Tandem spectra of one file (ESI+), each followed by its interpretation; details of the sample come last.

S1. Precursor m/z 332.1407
332.140 50 precursor
315.132 7
314.130 46 C17H17FN3O2+ (H2O lost)
289.153 11
288.151 57 C16H19FN3O+ (CO2 lost)
286.139 9
268.146 10
246.111 17
245.108 100
232.097 12
231.092 25
231.056 30 C12H8FN2O2+ (C5H11NO lost)
205.077 28
204.069 29
203.063 29
191.059 9 C10H8FN2O+ (C7H11NO2 lost)
189.045 7 C10H6FN2O+ (C7H13NO2 lost)
173.130 10
Identity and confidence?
Likely formula C17H18FN3O3 ([M+H]+, ion C17H19FN3O3+). Class: Quinolines and derivatives. It comes off at 207 s.

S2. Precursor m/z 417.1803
400.156 5 C25H22NO4+ (NH3 lost)
295.114 8
294.112 48 C18H16NO3+ (C7H9NO lost)
252.101 4 C16H14NO2+ (C9H11NO2 lost)
236.106 10 C16H14NO+ (C9H11NO3 lost)
234.093 18 C16H12NO+ (C9H13NO3 lost)
200.070 6 C12H10NO2+
189.072 12
188.069 100 C11H10NO2+
147.065 4
146.060 19 C9H8NO+
130.065 38 C9H8N+
120.082 4 C8H10N+
118.065 5 C8H8N+
107.049 50 C7H7O+
What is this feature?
Likely formula C25H24N2O4 ([M+H]+, ion C25H25N2O4+). It comes off at 300 s.

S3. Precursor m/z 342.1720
342.169 10 precursor
298.121 29
297.116 44
282.089 12
281.125 8
266.091 28
265.087 100 C17H13O3+ (C3H11NO lost)
251.072 8
237.092 30 C16H13O2+ (C4H11NO2 lost)
234.065 10
233.065 23
229.154 21
213.164 8 C16H21+ (C4H3NO4 lost)
205.066 11
194.078 11
185.166 15
156.010 9
110.074 8
What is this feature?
Composition C20H24NO4+; not identified further. Class: Aporphines. It comes off at 214 s.

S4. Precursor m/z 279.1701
166.981 5
149.023 7 C8H5O3+ (C7H18N2 lost)
121.083 13
120.081 100 C8H10N+ (C7H13NO3 lost)
103.055 22 C8H7+ (C7H16N2O3 lost)
Annotation?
Likely formula C15H22N2O3 ([M+H]+, ion C15H23N2O3+). Class: Carboxylic acids and derivatives. It comes off at 181 s.

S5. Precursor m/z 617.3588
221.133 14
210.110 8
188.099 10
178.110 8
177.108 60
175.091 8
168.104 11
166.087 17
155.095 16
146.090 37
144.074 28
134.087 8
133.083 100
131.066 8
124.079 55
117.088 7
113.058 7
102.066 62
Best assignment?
Not annotated. It comes off at 405 s.

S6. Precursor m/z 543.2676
522.277 10
510.178 14
476.206 16 C32H27FNO2+ (CH9NO2 lost)
439.157 10
423.201 12
363.134 20
344.130 10
336.206 19
324.130 35
322.151 10
281.147 15
280.135 26
279.135 100
203.103 10 C8H15N2O4+
195.090 10
191.072 18
130.090 10
110.074 33
Best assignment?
Ion C33H36FN2O4+; neutral C33H35FN2O4, RDBE 17; structure open. It comes off at 200 s.

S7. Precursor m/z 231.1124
202.056 13
169.083 18
168.082 42 C12H10N+ (CH5NO2 lost)
158.096 100 C11H12N+ (C2H3NO2 lost)
157.082 19
156.080 19 C11H10N+ (C2H5NO2 lost)
154.065 17 C11H8N+ (C2H7NO2 lost)
148.035 13
146.058 28 C9H8NO+ (C4H7NO lost)
144.082 12 C10H10N+ (C3H5NO2 lost)
143.998 13
143.073 85
139.039 12
135.060 13
131.067 19
130.066 27 C9H8N+ (C4H7NO2 lost)
117.058 16
71.918 14
Best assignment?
Composition C13H15N2O2+; not identified further. It comes off at 166 s.
Structure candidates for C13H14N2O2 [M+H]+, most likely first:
Tetrahydroharman-3-carboxylic acid, CC1NC(C(=O)O)Cc2c1[nH]c1ccccc21 0.38
something else 0.62

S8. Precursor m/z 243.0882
243.087 47 precursor
216.078 32 C11H10N3O2+ (HCN lost)
200.079 20
199.068 21
198.066 92 C11H8N3O+ (CH3NO lost)
174.098 7
173.087 12
172.087 100 C10H10N3+ (C2HNO2 lost)
170.072 42 C10H8N3+ (C2H3NO2 lost)
157.066 6
145.077 37 C9H9N2+ (C3H2N2O2 lost)
143.061 6
130.066 15 C9H8N+ (C3H3N3O2 lost)
118.066 9 C8H8N+ (C4H3N3O2 lost)
116.048 7
107.053 6
104.053 6
103.056 6
Annotation?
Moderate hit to lumichrome, O=c1[nH]c(=O)c2nc3cc(C)c(C)cc3nc2[nH]1; C12H10N4O2 as [M+H]+. The formula is firmer than the structure. (Organoheterocyclic compounds / Pteridines and derivatives). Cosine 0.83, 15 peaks. It comes off at 258 s.

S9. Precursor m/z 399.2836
360.289 41
359.292 54
323.269 79
213.161 35
209.152 48
195.135 44 C10H20NaO2+
191.175 42
187.144 44
177.160 35
163.146 45
161.131 37
149.131 100
135.118 66 C10H15+
133.099 40
123.116 38
121.098 77
107.085 67 C8H11+
95.084 41
Best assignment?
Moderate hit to Lithocholic acid, CC(CCC(=O)O)C1CCC2C3CCC4CC(O)CCC4(C)C3CCC12C; C24H40O3 as [M+Na]+. The formula is firmer than the structure. Class: Lipids and lipid-like molecules / Steroids and steroid derivatives. It comes off at 604 s.

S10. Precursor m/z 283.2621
247.239 27 C18H31+ (2 H2O lost)
177.163 26
167.140 20
163.147 60
153.126 24 C10H17O+ (C8H18O lost)
149.131 85 C11H17+ (C7H18O2 lost)
139.110 35 C9H15O+ (C9H20O lost)
135.116 99 C10H15+ (C8H20O2 lost)
125.096 21 C8H13O+ (C10H22O lost)
121.100 85 C9H13+ (C9H22O2 lost)
111.080 24 C7H11O+ (C11H24O lost)
109.101 53 C8H13+ (C10H22O2 lost)
107.085 100 C8H11+ (C10H24O2 lost)
97.101 26 C7H13+ (C11H22O2 lost)
97.065 40 C6H9O+ (C12H26O lost)
95.085 56 C7H11+ (C11H24O2 lost)
93.070 37 C7H9+ (C11H26O2 lost)
91.054 24 C7H7+ (C11H28O2 lost)
Identity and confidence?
Composition C18H35O2+; not identified further. Class: Fatty Acyls. It comes off at 619 s.

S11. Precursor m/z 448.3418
432.334 5
431.335 27
430.331 100 C27H44NO3+ (H2O lost)
331.215 4
291.159 6 C17H23O4+ (C10H23N lost)
270.088 4
255.211 5 C19H27+ (C8H19NO4 lost)
161.134 8 C12H17+
156.098 4
128.071 10 C6H10NO2+
123.119 5 C9H15+
Which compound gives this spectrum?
Tentative composition C27H46NO4+. Class: Steroids and steroid derivatives. It comes off at 318 s.

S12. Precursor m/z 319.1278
302.105 34 C16H16NO5+ (NH3 lost)
284.087 17
274.112 21
273.125 20 C15H17N2O3+ (CH2O2 lost)
257.095 23 C14H13N2O3+ (C2H6O2 lost)
256.097 100 C15H14NO3+ (CH5NO2 lost)
255.107 21
241.090 16
228.102 80 C14H14NO2+ (C2H5NO3 lost)
227.117 24 C14H15N2O+ (C2H4O4 lost)
215.089 18
214.086 77 C13H12NO2+ (C3H7NO3 lost)
200.106 29 C13H14NO+ (C3H5NO4 lost)
200.068 16
188.066 48
166.051 20 C8H8NO3+ (C8H11NO2 lost)
139.038 16 C7H7O3+ (C9H12N2O2 lost)
134.060 41 C8H8NO+ (C8H11NO4 lost)
Which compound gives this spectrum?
Likely formula C16H18N2O5 ([M+H]+, ion C16H19N2O5+). It comes off at 286 s.

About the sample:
Species: Homo sapiens
Acquired on: maXis
Study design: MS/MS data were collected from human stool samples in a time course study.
Method: maXis instrument, MS/MS
Material: stool
Dataset: Human Stool Study from Human Stool
